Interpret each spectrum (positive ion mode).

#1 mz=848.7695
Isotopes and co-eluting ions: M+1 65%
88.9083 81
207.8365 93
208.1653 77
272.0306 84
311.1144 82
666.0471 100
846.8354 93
No confident match or formula. RT = 701 s CE 30.

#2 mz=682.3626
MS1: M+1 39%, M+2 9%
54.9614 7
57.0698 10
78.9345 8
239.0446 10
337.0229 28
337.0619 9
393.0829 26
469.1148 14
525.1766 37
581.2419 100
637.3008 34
Not annotated. RT = 512 s CE 30.

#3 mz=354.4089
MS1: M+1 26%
57.0698 1 C4H9+
130.1587 1 C8H20N+
298.3458 1 C20H44N+ loss of C4H8
354.4087 100 C24H52N+ (precursor)
Composition C24H52N+; not identified further. Likely class: Organonitrogen compounds. (p = 1.00). RT = 615 s CE 30.

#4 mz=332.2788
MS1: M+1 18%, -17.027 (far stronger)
69.0697 4
81.0699 6 C6H9+
97.1013 3
111.1165 3
121.1009 31 C9H13+
139.1115 58 C9H15O+
149.0962 11 C10H13O+
157.1225 10 C9H17O2+
167.1064 5 C10H15O2+
185.1169 11
203.1277 100 C10H19O4+
259.1898 32 C14H27O4+ loss of C4H11N
[M+NH4]+ of C18H34O4: Dibutyl sebacate, CCCCOC(=O)CCCCCCCCC(=O)OCCCC. Likely class: Fatty Acyls. (p = 0.93). RT = 542 s CE 30.
Ranked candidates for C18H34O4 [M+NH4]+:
- Dibutyl sebacate, CCCCOC(=O)CCCCCCCCC(=O)OCCCC, p=0.93
- other, p=0.07

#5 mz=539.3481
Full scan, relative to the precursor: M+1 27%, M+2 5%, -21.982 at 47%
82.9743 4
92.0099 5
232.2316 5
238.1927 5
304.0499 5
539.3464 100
Unknown. RT = 824 s CE 30.

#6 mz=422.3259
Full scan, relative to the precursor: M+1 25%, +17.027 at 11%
52.0117 4
57.0700 11 C4H9+
60.0808 10
63.9355 4
71.0854 15 C5H11+
72.8894 5
103.0475 5
113.0822 5
120.9094 5
149.0230 100 C8H5O3+
167.0338 13 C8H7O4+
175.7985 5
226.8418 5
356.9297 6
405.8566 6
Likely formula C25H40O4 ([M+NH4]+, ion C25H44NO4+). Likely class: Benzene and substituted derivatives. (p = 0.91). RT = 850 s CE 30.

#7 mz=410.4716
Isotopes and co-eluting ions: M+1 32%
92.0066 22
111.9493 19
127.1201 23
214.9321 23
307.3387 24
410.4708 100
Unassigned. RT = 720 s CE 30.

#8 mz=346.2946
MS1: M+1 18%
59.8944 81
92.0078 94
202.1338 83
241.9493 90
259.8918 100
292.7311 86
Unknown. RT = 556 s CE 30.

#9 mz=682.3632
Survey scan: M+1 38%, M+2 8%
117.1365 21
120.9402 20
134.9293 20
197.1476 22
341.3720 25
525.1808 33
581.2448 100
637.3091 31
Not annotated. RT = 525 s CE 30.

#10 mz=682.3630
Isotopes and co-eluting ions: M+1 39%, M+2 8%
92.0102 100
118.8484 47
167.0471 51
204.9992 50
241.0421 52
Unknown. RT = 531 s CE 30.

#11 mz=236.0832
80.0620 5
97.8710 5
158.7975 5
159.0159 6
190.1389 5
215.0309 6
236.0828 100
Unknown. RT = 824 s CE 30.

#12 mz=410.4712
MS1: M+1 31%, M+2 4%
100.1118 1 C6H14N+
142.1586 2 C9H20N+
184.2055 1 C12H26N+
186.2211 1 C12H28N+
310.3466 1 C21H44N+
352.3905 1
354.4084 2 C24H52N+ loss of C4H8
410.4708 100 C28H60N+ (precursor)
Composition C28H60N+; not identified further. (p = 1.00). RT = 658 s CE 30.

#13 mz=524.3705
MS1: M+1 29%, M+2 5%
60.0808 5 C3H10N+
86.0961 16 C5H12N+
104.1066 73 C5H14NO+
124.9996 5 C2H6O4P+
184.0727 100 C5H15NO4P+
341.3049 4
506.3589 6 C26H53NO6P+ loss of H2O
524.3667 8 C26H55NO7P+ (precursor)
lysophosphatidylcholine; LPC 18:0; C26H54NO7P; [M+H]+. RT = 683 s CE 30.

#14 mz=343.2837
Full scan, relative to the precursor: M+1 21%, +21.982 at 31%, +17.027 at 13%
69.0697 8 C5H9+
83.0852 12 C6H11+
89.8712 10
92.0111 14
93.0698 16 C7H9+
97.0650 9 C6H9O+
109.1018 9 C8H13+
149.1324 71 C11H17+
159.1159 12 C12H15+
167.1430 49 C11H19O+
177.1269 17 C12H17O+
185.1523 12 C11H21O2+
231.1585 100 C12H23O4+
252.7839 9
287.2214 17 C16H31O4+ loss of C4H8
287.7925 9
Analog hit: Dibutyl sebacate | CCCCOC(=O)CCCCCCCCC(=O)OCCCC | [M+H]+ | delta +28.0313 | +C2H4. Formula C20H38O4, [M+H]+. Treat the relationship as a lead only. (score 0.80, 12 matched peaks). RT = 764 s CE 30.

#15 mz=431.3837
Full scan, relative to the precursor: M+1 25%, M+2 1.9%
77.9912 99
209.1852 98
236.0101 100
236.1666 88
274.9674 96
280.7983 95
Unassigned. RT = 811 s CE 30.

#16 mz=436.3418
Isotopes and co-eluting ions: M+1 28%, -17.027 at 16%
57.0700 10 C4H9+
71.0854 11 C5H11+
79.0731 4
92.0112 4
92.0772 4
120.8765 5
149.0229 100 C8H5O3+
160.1380 3
167.0337 13 C8H7O4+
190.1737 4
339.9554 4
345.9382 4
Likely formula C26H42O4 ([M+NH4]+, ion C26H46NO4+). (p = 0.91). RT = 530 s CE 30.
Ranked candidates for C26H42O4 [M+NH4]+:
- Dinonyl phthalate, CCCCCCCCCOC(=O)c1ccccc1C(=O)OCCCCCCCCC, p=0.11
- Octyl decyl phthalate, CCCCCCCCCCOC(=O)c1ccccc1C(=O)OCCCCCCCC, p=0.05
- 1-O-heptyl 2-O-undecyl benzene-1,2-dicarboxylate, CCCCCCCCCCCOC(=O)c1ccccc1C(=O)OCCCCCCC, p=0.04
- bis(2-ethylheptyl) benzene-1,2-dicarboxylate, CCCCCC(CC)COC(=O)c1ccccc1C(=O)OCC(CC)CCCCC, p=0.03
- other, p=0.77

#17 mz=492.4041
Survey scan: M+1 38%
85.1011 14 C6H13+
102.1275 100
Best ion formula, uncertain: C30H54NO4+. (p = 0.81). RT = 828 s CE 30.

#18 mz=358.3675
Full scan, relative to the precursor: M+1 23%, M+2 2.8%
57.0698 1 C4H9+
70.0651 1
88.0756 3
102.0910 1
106.0862 4
340.3569 5 C22H46NO+ loss of H2O
358.3655 100 C22H48NO2+ (precursor)
Composition C22H48NO2+; not identified further. (p = 1.00). RT = 550 s CE 30.

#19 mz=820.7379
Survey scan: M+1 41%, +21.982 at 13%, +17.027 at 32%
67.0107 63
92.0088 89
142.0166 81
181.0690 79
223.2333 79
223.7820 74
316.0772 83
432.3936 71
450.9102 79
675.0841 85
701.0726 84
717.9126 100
Unknown. RT = 670 s CE 30.

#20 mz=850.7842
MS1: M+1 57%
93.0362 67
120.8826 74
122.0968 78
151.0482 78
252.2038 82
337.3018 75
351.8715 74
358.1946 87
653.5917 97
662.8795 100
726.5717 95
Not annotated. RT = 789 s CE 30.

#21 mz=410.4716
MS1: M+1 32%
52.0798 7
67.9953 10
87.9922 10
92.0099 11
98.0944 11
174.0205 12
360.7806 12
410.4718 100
No confident match or formula. RT = 734 s CE 30.

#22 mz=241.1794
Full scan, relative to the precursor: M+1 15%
55.0543 11 C4H7+
57.0700 12 C4H9+
67.0541 13 C5H7+
69.0698 50 C5H9+
79.0542 13 C6H7+
81.0698 41 C6H9+
83.0489 12 C5H7O+
93.0698 33 C7H9+
95.0852 20 C7H11+
97.0646 21 C6H9O+
97.1010 33 C7H13+
101.0597 3
107.0851 11 C8H11+
111.1165 18 C8H15+
119.0858 4
121.1009 100 C9H13+
131.0853 7 C10H11+
139.1115 100 C9H15O+
149.0960 12
157.1226 5 C9H17O2+ loss of C5H8O
203.1277 17
Composition C14H25O3+; not identified further. Likely class: Fatty Acyls. (p = 0.93). RT = 543 s CE 30.

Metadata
Sample origin: Mus musculus
MS platform: Thermo Q Exactive Orbitrap
Run details: time: 96 h; genotype: wild type; dose: 100 uM; material: differentiated adipocytes (cultured cells); treatment: odd-chain fatty acid mix (FA 15:0, FA 17:0); strain: 3T3-L1
Project: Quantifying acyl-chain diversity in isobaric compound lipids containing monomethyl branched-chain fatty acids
